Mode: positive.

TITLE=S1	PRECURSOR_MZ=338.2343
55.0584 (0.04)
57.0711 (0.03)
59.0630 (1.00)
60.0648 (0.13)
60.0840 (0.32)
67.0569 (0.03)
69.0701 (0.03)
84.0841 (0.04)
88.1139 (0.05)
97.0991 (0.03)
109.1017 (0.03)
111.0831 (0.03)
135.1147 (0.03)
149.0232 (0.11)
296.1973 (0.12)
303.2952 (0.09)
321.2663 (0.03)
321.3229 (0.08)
No confident match or formula. RT 8.6 min.

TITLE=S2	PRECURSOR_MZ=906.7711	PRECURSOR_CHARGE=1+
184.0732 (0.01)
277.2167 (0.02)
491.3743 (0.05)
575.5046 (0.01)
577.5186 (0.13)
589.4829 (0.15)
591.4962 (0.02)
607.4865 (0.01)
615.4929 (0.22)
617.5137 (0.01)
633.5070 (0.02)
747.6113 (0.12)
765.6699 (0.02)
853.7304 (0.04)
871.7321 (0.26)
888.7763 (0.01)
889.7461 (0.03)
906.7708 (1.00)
Tentative composition C55H104NO8+. RT 8.7 min.
Fragment ions: m/z 906.7708 C55H104NO8+ (precursor) | m/z 889.7461 C55H101O8+ (loss of NH3) | m/z 871.7321 C55H99O7+ (loss of H2O + NH3) | m/z 853.7304 C55H97O6+ (loss of 2 H2O + NH3) | m/z 747.6113 C46H83O7+ (loss of C9H21NO) | m/z 633.5070 C39H69O6+ | m/z 591.4962 C37H67O5+ | m/z 589.4829 C37H65O5+ | m/z 577.5186 C37H69O4+ | m/z 491.3743 C30H51O5+ | m/z 277.2167 C18H29O2+

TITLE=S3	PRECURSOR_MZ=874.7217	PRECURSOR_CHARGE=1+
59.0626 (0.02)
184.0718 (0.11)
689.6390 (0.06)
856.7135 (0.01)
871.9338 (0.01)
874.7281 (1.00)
Fragments are those of a phosphatidylcholine. Mass fits PC 42:0, C50H100NO8P, as [M+H]+. RT 9.0 min.
Fragment ions: m/z 874.7281 C50H101NO8P+ (precursor) | m/z 856.7135 C50H99NO7P+ (loss of H2O) | m/z 184.0718 C9H12O4+•

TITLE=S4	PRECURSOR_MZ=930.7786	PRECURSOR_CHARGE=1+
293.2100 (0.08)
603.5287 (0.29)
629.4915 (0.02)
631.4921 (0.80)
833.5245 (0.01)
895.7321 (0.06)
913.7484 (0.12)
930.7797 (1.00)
Tentative composition C57H104NO8+. RT 9.0 min.
Fragment ions: m/z 930.7797 C57H104NO8+ (precursor) | m/z 913.7484 C57H101O8+ (loss of NH3) | m/z 895.7321 C57H99O7+ (loss of H2O + NH3) | m/z 631.4921 C39H67O6+ | m/z 293.2100 C18H29O3+

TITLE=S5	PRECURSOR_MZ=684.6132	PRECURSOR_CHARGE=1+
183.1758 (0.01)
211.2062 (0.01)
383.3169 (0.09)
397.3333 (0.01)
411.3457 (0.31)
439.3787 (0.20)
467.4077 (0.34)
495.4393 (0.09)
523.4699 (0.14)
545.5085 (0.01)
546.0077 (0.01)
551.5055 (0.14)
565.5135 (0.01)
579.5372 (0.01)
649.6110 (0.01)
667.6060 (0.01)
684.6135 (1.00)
Composition C41H82NO6+; not identified further. Likely class: Glycerolipids. (p = 1.00). RT 9.1 min.
Fragment ions: m/z 684.6135 C41H82NO6+ (precursor) | m/z 523.4699 C33H63O4+ (loss of C8H19NO2) | m/z 495.4393 C31H59O4+ (loss of C10H23NO2) | m/z 467.4077 C29H55O4+ | m/z 439.3787 C27H51O4+ | m/z 411.3457 C25H47O4+ | m/z 383.3169 C23H43O4+

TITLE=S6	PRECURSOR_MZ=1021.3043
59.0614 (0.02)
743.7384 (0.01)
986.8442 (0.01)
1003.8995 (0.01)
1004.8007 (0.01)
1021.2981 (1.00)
Unknown. RT 9.7 min.

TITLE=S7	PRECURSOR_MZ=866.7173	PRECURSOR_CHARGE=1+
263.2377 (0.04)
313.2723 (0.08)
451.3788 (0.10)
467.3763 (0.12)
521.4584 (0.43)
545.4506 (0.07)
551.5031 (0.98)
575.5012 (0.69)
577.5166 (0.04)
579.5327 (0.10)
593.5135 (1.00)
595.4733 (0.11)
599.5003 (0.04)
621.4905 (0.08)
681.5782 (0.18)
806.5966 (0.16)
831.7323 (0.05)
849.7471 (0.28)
Composition C55H96NO6+; not identified further. (p = 0.92). RT 9.8 min.
Fragment ions: m/z 681.5782 C45H77O4+ (loss of C10H19NO2) | m/z 621.4905 C41H65O4+ | m/z 595.4733 C39H63O4+ | m/z 593.5135 C37H69O5+ | m/z 579.5327 C37H71O4+ | m/z 575.5012 C37H67O4+ | m/z 551.5031 C35H67O4+ | m/z 467.3763 C31H49NO2+• | m/z 451.3788 C28H51O4+ | m/z 313.2723 C19H37O3+

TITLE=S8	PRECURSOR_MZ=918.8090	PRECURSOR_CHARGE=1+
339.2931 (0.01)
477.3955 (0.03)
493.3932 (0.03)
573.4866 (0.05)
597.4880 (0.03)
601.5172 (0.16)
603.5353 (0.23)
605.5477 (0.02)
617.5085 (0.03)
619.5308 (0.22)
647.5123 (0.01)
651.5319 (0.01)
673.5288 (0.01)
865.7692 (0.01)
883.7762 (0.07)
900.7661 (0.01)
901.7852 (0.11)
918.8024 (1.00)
Tentative: TG 54:3;O (C57H104O7, [M+NH4]+). RT 9.9 min.
Fragment ions: m/z 918.8024 C57H108NO7+ (precursor) | m/z 619.5308 C39H71O5+ | m/z 603.5353 C39H71O4+ | m/z 601.5172 C39H69O4+ | m/z 573.4866 C37H65O4+ | m/z 493.3932 C33H51NO2+•

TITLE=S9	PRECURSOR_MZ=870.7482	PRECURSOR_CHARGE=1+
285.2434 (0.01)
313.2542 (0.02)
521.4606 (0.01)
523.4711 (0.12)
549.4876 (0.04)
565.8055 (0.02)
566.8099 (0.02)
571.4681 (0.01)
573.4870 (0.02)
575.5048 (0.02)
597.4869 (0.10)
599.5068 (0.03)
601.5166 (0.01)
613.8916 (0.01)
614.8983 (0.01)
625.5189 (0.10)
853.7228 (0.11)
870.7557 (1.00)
Likely formula C55H96O6 ([M+NH4]+, ion C55H100NO6+). (p = 0.94). RT 10.0 min.
Fragment ions: m/z 870.7557 C55H100NO6+ (precursor) | m/z 853.7228 C55H97O6+ (loss of NH3) | m/z 625.5189 C41H69O4+ | m/z 601.5166 C39H69O4+ | m/z 597.4869 C39H65O4+ | m/z 575.5048 C37H67O4+ | m/z 573.4870 C37H65O4+ | m/z 571.4681 C37H63O4+ | m/z 549.4876 C35H65O4+ | m/z 523.4711 C33H63O4+ | m/z 521.4606 C36H59NO+• | m/z 313.2542 C22H33O+ | m/z 285.2434 C17H33O3+

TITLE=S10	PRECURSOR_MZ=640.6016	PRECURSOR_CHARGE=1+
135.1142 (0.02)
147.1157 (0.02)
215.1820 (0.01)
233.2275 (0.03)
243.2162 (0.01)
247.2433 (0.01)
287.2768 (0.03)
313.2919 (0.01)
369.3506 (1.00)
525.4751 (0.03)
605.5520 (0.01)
Lipid: CE 16:1 (C43H74O2, [M+NH4]+). RT 10.7 min.
Fragment ions: m/z 369.3506 C27H45+

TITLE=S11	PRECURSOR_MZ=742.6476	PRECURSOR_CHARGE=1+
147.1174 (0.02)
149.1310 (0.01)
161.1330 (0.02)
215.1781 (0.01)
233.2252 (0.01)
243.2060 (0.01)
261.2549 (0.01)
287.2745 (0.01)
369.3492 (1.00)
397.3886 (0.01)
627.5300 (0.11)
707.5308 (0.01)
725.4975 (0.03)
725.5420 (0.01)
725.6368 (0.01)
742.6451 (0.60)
Lipid: CE 24:6 (C51H80O2, [M+NH4]+). RT 10.7 min.
Fragment ions: m/z 742.6451 C51H84NO2+ (precursor) | m/z 369.3492 C27H45+

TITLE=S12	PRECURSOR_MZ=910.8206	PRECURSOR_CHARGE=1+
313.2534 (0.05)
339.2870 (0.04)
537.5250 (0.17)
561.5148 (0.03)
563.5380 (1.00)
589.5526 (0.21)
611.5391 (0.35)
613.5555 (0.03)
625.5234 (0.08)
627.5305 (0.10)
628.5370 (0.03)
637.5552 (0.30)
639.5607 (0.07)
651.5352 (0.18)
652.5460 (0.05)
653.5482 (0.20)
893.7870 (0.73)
Composition C59H108NO5+; not identified further. Likely class: Glycerolipids. (p = 0.97). RT 10.7 min.
Fragment ions: m/z 653.5482 C43H73O4+ | m/z 637.5552 C43H73O3+ | m/z 627.5305 C41H71O4+ | m/z 611.5391 C41H71O3+ | m/z 589.5526 C39H73O3+ | m/z 563.5380 C37H71O3+ | m/z 537.5250 C35H69O3+ | m/z 313.2534 C22H33O+

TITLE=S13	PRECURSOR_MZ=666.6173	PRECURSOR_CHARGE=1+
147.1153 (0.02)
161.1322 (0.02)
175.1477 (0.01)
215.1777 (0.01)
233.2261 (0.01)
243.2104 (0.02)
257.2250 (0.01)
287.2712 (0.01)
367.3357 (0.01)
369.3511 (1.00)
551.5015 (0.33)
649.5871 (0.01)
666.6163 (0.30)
Lipid: CE 18:2 (C45H76O2, [M+NH4]+). The chain is known only by its carbons and double bonds. RT 10.8 min.
Fragment ions: m/z 666.6163 C45H80NO2+ (precursor) | m/z 369.3511 C27H45+

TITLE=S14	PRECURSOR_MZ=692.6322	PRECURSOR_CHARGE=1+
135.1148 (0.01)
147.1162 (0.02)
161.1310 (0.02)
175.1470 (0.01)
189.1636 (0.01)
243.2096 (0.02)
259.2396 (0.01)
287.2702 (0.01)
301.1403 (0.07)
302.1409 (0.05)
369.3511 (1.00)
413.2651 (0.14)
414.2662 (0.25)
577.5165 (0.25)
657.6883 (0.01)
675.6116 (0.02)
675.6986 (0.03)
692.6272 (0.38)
Level 3: CE 20:3 | C47H78O2 | [M+NH4]+. RT 10.8 min.
Fragment ions: m/z 692.6272 C47H82NO2+ (precursor) | m/z 369.3511 C27H45+

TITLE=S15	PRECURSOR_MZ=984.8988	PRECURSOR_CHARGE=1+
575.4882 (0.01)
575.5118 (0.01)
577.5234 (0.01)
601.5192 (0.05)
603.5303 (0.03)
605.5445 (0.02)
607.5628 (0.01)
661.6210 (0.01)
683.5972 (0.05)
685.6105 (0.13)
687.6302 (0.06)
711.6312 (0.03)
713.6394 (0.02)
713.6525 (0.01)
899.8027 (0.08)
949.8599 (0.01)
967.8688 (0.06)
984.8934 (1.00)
triacylglycerol; TG 60:4; C63H114O6; [M+NH4]+. RT 11.0 min.
Fragment ions: m/z 984.8934 C63H118NO6+ (precursor) | m/z 967.8688 C63H115O6+ (loss of NH3) | m/z 949.8599 C63H113O5+ (loss of H2O + NH3) | m/z 899.8027 C58H107O6+ (loss of C5H11N) | m/z 713.6394 C47H85O4+ | m/z 711.6312 C47H83O4+ | m/z 687.6302 C45H83O4+ | m/z 685.6105 C45H81O4+ | m/z 683.5972 C45H79O4+ | m/z 607.5628 C39H75O4+ | m/z 603.5303 C39H71O4+ | m/z 601.5192 C39H69O4+

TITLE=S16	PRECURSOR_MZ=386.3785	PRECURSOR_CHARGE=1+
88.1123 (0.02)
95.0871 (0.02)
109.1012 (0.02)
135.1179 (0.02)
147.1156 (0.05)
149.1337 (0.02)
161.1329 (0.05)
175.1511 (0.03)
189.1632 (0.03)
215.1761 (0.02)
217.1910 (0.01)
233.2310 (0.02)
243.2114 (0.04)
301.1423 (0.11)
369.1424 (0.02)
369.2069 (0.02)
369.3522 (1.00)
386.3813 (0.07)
Composition C27H48N+; not identified further. (p = 1.00). RT 11.2 min.
Fragment ions: m/z 386.3813 C27H48N+ (precursor) | m/z 369.3522 C27H45+ (loss of NH3) | m/z 161.1329 C12H17+

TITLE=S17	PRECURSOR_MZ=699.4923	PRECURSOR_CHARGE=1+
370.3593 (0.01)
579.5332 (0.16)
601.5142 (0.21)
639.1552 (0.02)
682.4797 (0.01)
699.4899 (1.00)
Likely formula C37H73O8P ([M+Na]+, ion C37H73NaO8P+). (p = 0.90). RT 11.6 min.
Fragment ions: m/z 699.4899 C37H73NaO8P+ (precursor) | m/z 601.5142 C37H70NaO4+ (loss of H3PO4) | m/z 579.5332 C35H72NaO4+ (loss of C2HO4P)

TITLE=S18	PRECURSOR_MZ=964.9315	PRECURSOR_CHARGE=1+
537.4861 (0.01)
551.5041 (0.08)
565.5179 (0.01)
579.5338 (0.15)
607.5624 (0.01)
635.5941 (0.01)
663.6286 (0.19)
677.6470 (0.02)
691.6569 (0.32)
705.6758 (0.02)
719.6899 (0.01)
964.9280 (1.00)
Tentative composition C61H122NO6+. RT 11.7 min.
Fragment ions: m/z 964.9280 C61H122NO6+ (precursor) | m/z 719.6899 C47H91O4+ | m/z 705.6758 C46H89O4+ | m/z 691.6569 C45H87O4+ | m/z 677.6470 C44H85O4+ | m/z 663.6286 C43H83O4+ | m/z 579.5338 C37H71O4+ | m/z 551.5041 C35H67O4+

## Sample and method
Organism: Mus musculus
Sample: material: macrophages; genotype: wild type; method: QTOF positive mode
Project: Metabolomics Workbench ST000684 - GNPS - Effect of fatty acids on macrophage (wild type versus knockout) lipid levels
Keywords: Metabolomics Workbench, ST000684, MS analysis
Repository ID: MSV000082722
